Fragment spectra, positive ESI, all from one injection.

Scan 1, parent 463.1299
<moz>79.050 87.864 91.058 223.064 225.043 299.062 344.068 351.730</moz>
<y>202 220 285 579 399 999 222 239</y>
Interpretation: Ion formula C23H22F3N2O3S+; adduct and structure open. Estimated probability 0.94. Eluted at 0.9 min.
Fragment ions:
91.058 C4H11S+
299.062 C16H13NO3S+•

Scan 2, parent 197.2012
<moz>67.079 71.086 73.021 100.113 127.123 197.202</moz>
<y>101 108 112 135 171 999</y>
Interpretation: Ion formula C12H25N2+; adduct and structure open. Estimated probability 0.97. Eluted at 1.1 min.
Fragment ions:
71.086 C5H11+
100.113 C6H14N+ (C6H11N lost)
127.123 C7H15N2+ (C5H10 lost)
197.202 precursor
Structure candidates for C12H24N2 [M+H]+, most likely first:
2-[di(pentan-2-yl)amino]acetonitrile, CCCC(C)N(CC#N)C(C)CCC, p=0.08
CCCCCN(CCC#N)CCCC (in silico), p=0.03
something else, p=0.89

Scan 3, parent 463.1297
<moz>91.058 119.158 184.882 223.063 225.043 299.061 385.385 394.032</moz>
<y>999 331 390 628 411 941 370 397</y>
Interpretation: Ion formula C23H22F3N2O3S+; adduct and structure open. Estimated probability 0.94. Eluted at 1.2 min.
Fragment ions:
91.058 C4H11S+
223.063 C14H9NO2+•

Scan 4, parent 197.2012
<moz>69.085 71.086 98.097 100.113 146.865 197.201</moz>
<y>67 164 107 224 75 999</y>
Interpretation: Ion formula C12H25N2+; adduct and structure open. Estimated probability 0.98. Eluted at 1.3 min.
Fragment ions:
71.086 C5H11+
98.097 C6H12N+ (C6H13N lost)
100.113 C6H14N+ (C6H11N lost)
197.201 precursor

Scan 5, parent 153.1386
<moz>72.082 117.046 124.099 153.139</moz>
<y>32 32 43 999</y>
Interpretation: Ion formula C9H17N2+; adduct and structure open. Estimated probability 0.94. Eluted at 1.3 min.
Fragment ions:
72.082 C4H10N+ (C5H7N lost)
153.139 precursor

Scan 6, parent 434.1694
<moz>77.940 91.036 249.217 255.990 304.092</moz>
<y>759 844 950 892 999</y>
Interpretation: Not annotated. Eluted at 1.4 min.

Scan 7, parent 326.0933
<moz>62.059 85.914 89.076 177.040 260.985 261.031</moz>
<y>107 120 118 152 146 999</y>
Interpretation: Not annotated. Eluted at 1.4 min.

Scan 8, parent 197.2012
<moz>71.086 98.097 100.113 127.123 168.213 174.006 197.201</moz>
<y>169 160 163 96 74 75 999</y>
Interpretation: Ion formula C12H25N2+; adduct and structure open. Estimated probability 0.99. Eluted at 1.5 min.
Fragment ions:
71.086 C5H11+
98.097 C6H12N+ (C6H13N lost)
100.113 C6H14N+ (C6H11N lost)
127.123 C7H15N2+ (C5H10 lost)
197.201 precursor

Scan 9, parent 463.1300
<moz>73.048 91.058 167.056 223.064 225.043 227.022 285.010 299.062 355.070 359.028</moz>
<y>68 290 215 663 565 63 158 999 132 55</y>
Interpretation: Ion formula probably C23H22F3N2O3S+. Class: Organooxygen compounds. Estimated probability 0.90. Eluted at 1.5 min.
Fragment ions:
91.058 C4H11S+
299.062 C16H13NO3S+•
355.070 C19H10F3N2O2+

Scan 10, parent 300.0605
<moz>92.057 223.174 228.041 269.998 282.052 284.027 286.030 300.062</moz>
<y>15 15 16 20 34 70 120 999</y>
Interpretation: No confident match or formula. Eluted at 1.6 min.

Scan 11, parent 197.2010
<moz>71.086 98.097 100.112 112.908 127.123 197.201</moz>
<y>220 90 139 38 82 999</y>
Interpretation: Ion formula C12H25N2+; adduct and structure open. Estimated probability 0.99. Eluted at 1.7 min.
Fragment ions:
71.086 C5H11+
98.097 C6H12N+ (C6H13N lost)
100.112 C6H14N+ (C6H11N lost)
127.123 C7H15N2+ (C5H10 lost)
197.201 precursor

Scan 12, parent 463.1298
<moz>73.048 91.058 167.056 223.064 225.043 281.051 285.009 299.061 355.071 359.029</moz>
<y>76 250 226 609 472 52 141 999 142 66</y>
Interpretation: Ion formula probably C23H22F3N2O3S+. Class: Organooxygen compounds. Estimated probability 0.90. Eluted at 1.7 min.
Fragment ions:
91.058 C4H11S+
285.009 C12H6F3NO2S+•
299.061 C16H13NO3S+•

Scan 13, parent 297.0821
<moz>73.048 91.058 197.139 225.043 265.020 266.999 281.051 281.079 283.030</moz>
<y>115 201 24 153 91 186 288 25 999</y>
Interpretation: Unassigned. Eluted at 1.7 min.

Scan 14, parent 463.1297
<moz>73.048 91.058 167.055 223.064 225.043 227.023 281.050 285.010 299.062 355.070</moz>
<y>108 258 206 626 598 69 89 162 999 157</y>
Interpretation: Ion formula probably C23H22F3N2O3S+. Class: Organooxygen compounds. Estimated probability 0.90. Eluted at 1.8 min.
Fragment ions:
91.058 C4H11S+
299.062 C16H13NO3S+•
355.070 C19H10F3N2O2+

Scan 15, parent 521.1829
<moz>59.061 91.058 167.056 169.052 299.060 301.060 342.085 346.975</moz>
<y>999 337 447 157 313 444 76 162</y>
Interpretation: No confident match or formula. Eluted at 2.0 min.

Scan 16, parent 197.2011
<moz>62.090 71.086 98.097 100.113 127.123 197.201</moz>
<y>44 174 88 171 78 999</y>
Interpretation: Ion formula C12H25N2+; adduct and structure open. Estimated probability 0.99. Eluted at 2.1 min.
Fragment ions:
71.086 C5H11+
98.097 C6H12N+ (C6H13N lost)
100.113 C6H14N+ (C6H11N lost)
127.123 C7H15N2+ (C5H10 lost)
197.201 precursor

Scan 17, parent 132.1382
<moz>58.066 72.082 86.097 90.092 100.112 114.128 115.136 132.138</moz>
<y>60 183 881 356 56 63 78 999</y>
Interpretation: Ion formula C7H18NO+; adduct and structure open. Class: Organonitrogen compounds. Estimated probability 1.00. Eluted at 2.1 min.
Fragment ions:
58.066 C3H8N+ (C4H10O lost)
72.082 C4H10N+ (C3H8O lost)
86.097 C5H12N+ (C2H6O lost)
90.092 C4H12NO+ (C3H6 lost)
100.112 C6H14N+ (CH4O lost)
114.128 C7H16N+ (H2O lost)
132.138 precursor

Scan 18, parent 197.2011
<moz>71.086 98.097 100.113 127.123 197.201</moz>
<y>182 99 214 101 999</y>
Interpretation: Ion formula C12H25N2+; adduct and structure open. Estimated probability 0.99. Eluted at 2.2 min.
Fragment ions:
71.086 C5H11+
98.097 C6H12N+ (C6H13N lost)
100.113 C6H14N+ (C6H11N lost)
127.123 C7H15N2+ (C5H10 lost)
197.201 precursor

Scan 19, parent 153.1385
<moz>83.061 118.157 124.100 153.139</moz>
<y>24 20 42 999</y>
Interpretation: Ion formula C9H17N2+; adduct and structure open. Estimated probability 0.97. Eluted at 2.3 min.
Fragment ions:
83.061 C4H7N2+ (C5H10 lost)
153.139 precursor

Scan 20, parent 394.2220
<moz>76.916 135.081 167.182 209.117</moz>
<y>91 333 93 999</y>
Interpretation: C21H28O6, seen as [M+NH4]+; assigned to Bisphenol A bis(2,3-dihydroxypropyl) ether, CC(C)(c1ccc(OCC(O)CO)cc1)c1ccc(OCC(O)CO)cc1. Class: Benzene and substituted derivatives. Estimated probability 0.90. Eluted at 2.3 min.
Fragment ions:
135.081 C9H11O+
209.117 C12H17O3+ (*C(C)(C)c1ccc(OCC(O)CO)cc1)
Structure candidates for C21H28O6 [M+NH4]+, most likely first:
Bisphenol A bis(2,3-dihydroxypropyl) ether, CC(C)(c1ccc(OCC(O)CO)cc1)c1ccc(OCC(O)CO)cc1, p=0.90
something else, p=0.10

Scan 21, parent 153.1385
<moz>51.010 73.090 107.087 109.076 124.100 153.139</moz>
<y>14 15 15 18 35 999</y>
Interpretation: Ion formula C9H17N2+; adduct and structure open. Estimated probability 0.94. Eluted at 2.4 min.
Fragment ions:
51.010 C3HN+•
109.076 C6H9N2+ (C3H8 lost)
153.139 precursor

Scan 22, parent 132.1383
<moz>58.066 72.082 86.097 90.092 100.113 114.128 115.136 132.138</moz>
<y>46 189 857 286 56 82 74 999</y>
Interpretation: C7H18NO+; most likely C7H17NO as [M+H]+. No structure assigned. Class: Organonitrogen compounds. Estimated probability 0.79. Eluted at 2.4 min.
Fragment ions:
58.066 C3H8N+ (C4H10O lost)
72.082 C4H10N+ (C3H8O lost)
86.097 C5H12N+ (C2H6O lost)
90.092 C4H12NO+ (C3H6 lost)
100.113 C6H14N+ (CH4O lost)
114.128 C7H16N+ (H2O lost)
132.138 precursor
Structure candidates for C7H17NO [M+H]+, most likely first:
N-methyl-N-propylpropan-1-amine oxide, CCC[N+](C)([O-])CCC (in silico), p=0.13
something else, p=0.87

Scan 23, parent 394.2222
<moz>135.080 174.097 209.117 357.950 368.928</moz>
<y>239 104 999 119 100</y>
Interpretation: C21H28O6, seen as [M+NH4]+; assigned to Bisphenol A bis(2,3-dihydroxypropyl) ether, CC(C)(c1ccc(OCC(O)CO)cc1)c1ccc(OCC(O)CO)cc1. Estimated probability 0.90. Eluted at 2.4 min.
Fragment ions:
135.080 C9H11O+
209.117 C12H17O3+ (*C(C)(C)c1ccc(OCC(O)CO)cc1)
Structure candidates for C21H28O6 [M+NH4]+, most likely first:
Bisphenol A bis(2,3-dihydroxypropyl) ether, CC(C)(c1ccc(OCC(O)CO)cc1)c1ccc(OCC(O)CO)cc1, p=0.90
something else, p=0.10

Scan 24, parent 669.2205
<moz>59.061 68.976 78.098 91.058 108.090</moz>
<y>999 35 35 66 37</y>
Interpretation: Not annotated. Eluted at 2.5 min.

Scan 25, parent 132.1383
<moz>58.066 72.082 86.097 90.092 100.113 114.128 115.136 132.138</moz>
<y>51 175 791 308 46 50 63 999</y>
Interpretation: Ion formula C7H18NO+; adduct and structure open. Class: Organonitrogen compounds. Estimated probability 1.00. Eluted at 2.6 min.
Fragment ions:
58.066 C3H8N+ (C4H10O lost)
72.082 C4H10N+ (C3H8O lost)
86.097 C5H12N+ (C2H6O lost)
90.092 C4H12NO+ (C3H6 lost)
100.113 C6H14N+ (CH4O lost)
114.128 C7H16N+ (H2O lost)
132.138 precursor

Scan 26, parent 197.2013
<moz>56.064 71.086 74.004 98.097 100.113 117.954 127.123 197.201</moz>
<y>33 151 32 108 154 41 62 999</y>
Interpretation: Ion formula C12H25N2+; adduct and structure open. Estimated probability 0.99. Eluted at 2.7 min.
Fragment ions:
71.086 C5H11+
98.097 C6H12N+ (C6H13N lost)
100.113 C6H14N+ (C6H11N lost)
127.123 C7H15N2+ (C5H10 lost)
197.201 precursor

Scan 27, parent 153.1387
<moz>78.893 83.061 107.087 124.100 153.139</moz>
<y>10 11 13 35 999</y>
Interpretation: Ion formula C9H17N2+; adduct and structure open. Estimated probability 0.97. Eluted at 2.7 min.
Fragment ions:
83.061 C4H7N2+ (C5H10 lost)
107.087 C8H11+ (CH6N2 lost)
153.139 precursor

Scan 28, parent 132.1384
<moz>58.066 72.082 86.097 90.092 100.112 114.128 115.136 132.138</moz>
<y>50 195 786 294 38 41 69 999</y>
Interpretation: Ion formula C7H18NO+; adduct and structure open. Class: Organonitrogen compounds. Estimated probability 1.00. Eluted at 2.7 min.
Fragment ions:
58.066 C3H8N+ (C4H10O lost)
72.082 C4H10N+ (C3H8O lost)
86.097 C5H12N+ (C2H6O lost)
90.092 C4H12NO+ (C3H6 lost)
100.112 C6H14N+ (CH4O lost)
114.128 C7H16N+ (H2O lost)
132.138 precursor

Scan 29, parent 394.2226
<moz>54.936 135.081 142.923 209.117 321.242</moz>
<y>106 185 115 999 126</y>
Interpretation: C21H28O6, seen as [M+NH4]+; assigned to Bisphenol A bis(2,3-dihydroxypropyl) ether, CC(C)(c1ccc(OCC(O)CO)cc1)c1ccc(OCC(O)CO)cc1. Class: Benzene and substituted derivatives. Estimated probability 0.90. Eluted at 2.8 min.
Fragment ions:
135.081 C9H11O+
209.117 C12H17O3+ (*C(C)(C)c1ccc(OCC(O)CO)cc1)
Structure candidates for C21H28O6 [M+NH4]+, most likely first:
Bisphenol A bis(2,3-dihydroxypropyl) ether, CC(C)(c1ccc(OCC(O)CO)cc1)c1ccc(OCC(O)CO)cc1, p=0.90
something else, p=0.10

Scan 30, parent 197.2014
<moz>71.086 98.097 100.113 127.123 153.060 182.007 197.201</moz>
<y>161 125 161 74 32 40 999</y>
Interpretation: Ion formula C12H25N2+; adduct and structure open. Estimated probability 0.99. Eluted at 2.9 min.
Fragment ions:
71.086 C5H11+
98.097 C6H12N+ (C6H13N lost)
100.113 C6H14N+ (C6H11N lost)
127.123 C7H15N2+ (C5H10 lost)
197.201 precursor

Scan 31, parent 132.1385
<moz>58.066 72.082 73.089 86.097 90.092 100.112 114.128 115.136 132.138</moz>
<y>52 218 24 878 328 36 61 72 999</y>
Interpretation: Ion formula C7H18NO+; adduct and structure open. Class: Organonitrogen compounds. Estimated probability 1.00. Eluted at 2.9 min.
Fragment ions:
58.066 C3H8N+ (C4H10O lost)
72.082 C4H10N+ (C3H8O lost)
86.097 C5H12N+ (C2H6O lost)
90.092 C4H12NO+ (C3H6 lost)
100.112 C6H14N+ (CH4O lost)
114.128 C7H16N+ (H2O lost)
132.138 precursor

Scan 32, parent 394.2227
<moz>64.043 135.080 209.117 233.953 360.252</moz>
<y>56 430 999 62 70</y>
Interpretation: C21H28O6, seen as [M+NH4]+; assigned to Bisphenol A bis(2,3-dihydroxypropyl) ether, CC(C)(c1ccc(OCC(O)CO)cc1)c1ccc(OCC(O)CO)cc1. Class: Benzene and substituted derivatives. Estimated probability 0.90. Eluted at 2.9 min.
Fragment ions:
135.080 C9H11O+
209.117 C12H17O3+ (*C(C)(C)c1ccc(OCC(O)CO)cc1)
Structure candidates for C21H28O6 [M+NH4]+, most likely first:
Bisphenol A bis(2,3-dihydroxypropyl) ether, CC(C)(c1ccc(OCC(O)CO)cc1)c1ccc(OCC(O)CO)cc1, p=0.90
something else, p=0.10

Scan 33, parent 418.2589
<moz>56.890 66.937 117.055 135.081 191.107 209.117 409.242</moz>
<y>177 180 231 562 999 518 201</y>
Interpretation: C24H36NO5+; most likely C24H32O5 as [M+NH4]+. No structure assigned. Estimated probability 0.96. Eluted at 2.9 min.
Fragment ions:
117.055 C5H9O3+
135.081 C9H11O+
191.107 C12H15O2+
209.117 C12H17O3+
Structure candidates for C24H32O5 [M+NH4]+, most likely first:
CCCOCC(O)COc1ccc(C(C)(C)c2ccc(OCC3CO3)cc2)cc1, p=0.27
CC(C)OCC(O)COc1ccc(C(C)(C)c2ccc(OCC3CO3)cc2)cc1 (in silico), p=0.16
something else, p=0.57

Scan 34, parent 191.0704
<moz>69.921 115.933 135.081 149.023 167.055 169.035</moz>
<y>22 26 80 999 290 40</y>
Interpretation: Ion formula C11H11O3+; adduct and structure open. Estimated probability 0.99. Eluted at 2.9 min.
Fragment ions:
135.081 C9H11O+ (C2O2 lost)
149.023 C8H5O3+ (C3H6 lost)
Structure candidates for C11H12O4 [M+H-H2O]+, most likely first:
2-propoxycarbonylbenzoic acid, CCCOC(=O)c1ccccc1C(=O)O, p=0.40
something else, p=0.60

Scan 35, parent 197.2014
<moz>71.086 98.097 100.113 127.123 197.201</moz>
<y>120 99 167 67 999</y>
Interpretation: Ion formula C12H25N2+; adduct and structure open. Estimated probability 0.99. Eluted at 3.0 min.
Fragment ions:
71.086 C5H11+
98.097 C6H12N+ (C6H13N lost)
100.113 C6H14N+ (C6H11N lost)
127.123 C7H15N2+ (C5H10 lost)
197.201 precursor

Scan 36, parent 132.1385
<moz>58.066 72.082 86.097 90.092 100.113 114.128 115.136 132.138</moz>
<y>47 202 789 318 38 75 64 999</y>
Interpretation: C7H18NO+; most likely C7H17NO as [M+H]+. No structure assigned. Estimated probability 0.79. Eluted at 3.0 min.
Fragment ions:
58.066 C3H8N+ (C4H10O lost)
72.082 C4H10N+ (C3H8O lost)
86.097 C5H12N+ (C2H6O lost)
90.092 C4H12NO+ (C3H6 lost)
100.113 C6H14N+ (CH4O lost)
114.128 C7H16N+ (H2O lost)
132.138 precursor
Structure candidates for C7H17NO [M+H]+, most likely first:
N-methyl-N-propylpropan-1-amine oxide, CCC[N+](C)([O-])CCC (in silico), p=0.13
something else, p=0.87

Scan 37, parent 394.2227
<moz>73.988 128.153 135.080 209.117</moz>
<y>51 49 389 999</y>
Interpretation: C21H28O6, seen as [M+NH4]+; assigned to Bisphenol A bis(2,3-dihydroxypropyl) ether, CC(C)(c1ccc(OCC(O)CO)cc1)c1ccc(OCC(O)CO)cc1. Class: Benzene and substituted derivatives. Estimated probability 0.90. Eluted at 3.1 min.
Fragment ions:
135.080 C9H11O+
209.117 C12H17O3+ (*C(C)(C)c1ccc(OCC(O)CO)cc1)
Structure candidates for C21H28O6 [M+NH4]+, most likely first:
Bisphenol A bis(2,3-dihydroxypropyl) ether, CC(C)(c1ccc(OCC(O)CO)cc1)c1ccc(OCC(O)CO)cc1, p=0.90
something else, p=0.10

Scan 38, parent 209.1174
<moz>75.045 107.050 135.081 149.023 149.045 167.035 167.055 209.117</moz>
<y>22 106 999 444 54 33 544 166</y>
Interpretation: Ion formula C12H17O3+; adduct and structure open. May be an in-source fragment. Estimated probability 0.99. Eluted at 3.2 min.
Fragment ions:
107.050 C7H7O+
135.081 C9H11O+ (C3H6O2 lost)
209.117 precursor

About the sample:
Organism or sample type: Homo sapiens
Instrument: Thermo Scientific Q Exactive Orbitrap
Method: lipidomics positive mode
Material: cerebrospinal fluid
Clinical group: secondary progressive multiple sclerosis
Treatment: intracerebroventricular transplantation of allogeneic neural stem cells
Time: 1 month after transplantation
Run details: time group: FU1
Data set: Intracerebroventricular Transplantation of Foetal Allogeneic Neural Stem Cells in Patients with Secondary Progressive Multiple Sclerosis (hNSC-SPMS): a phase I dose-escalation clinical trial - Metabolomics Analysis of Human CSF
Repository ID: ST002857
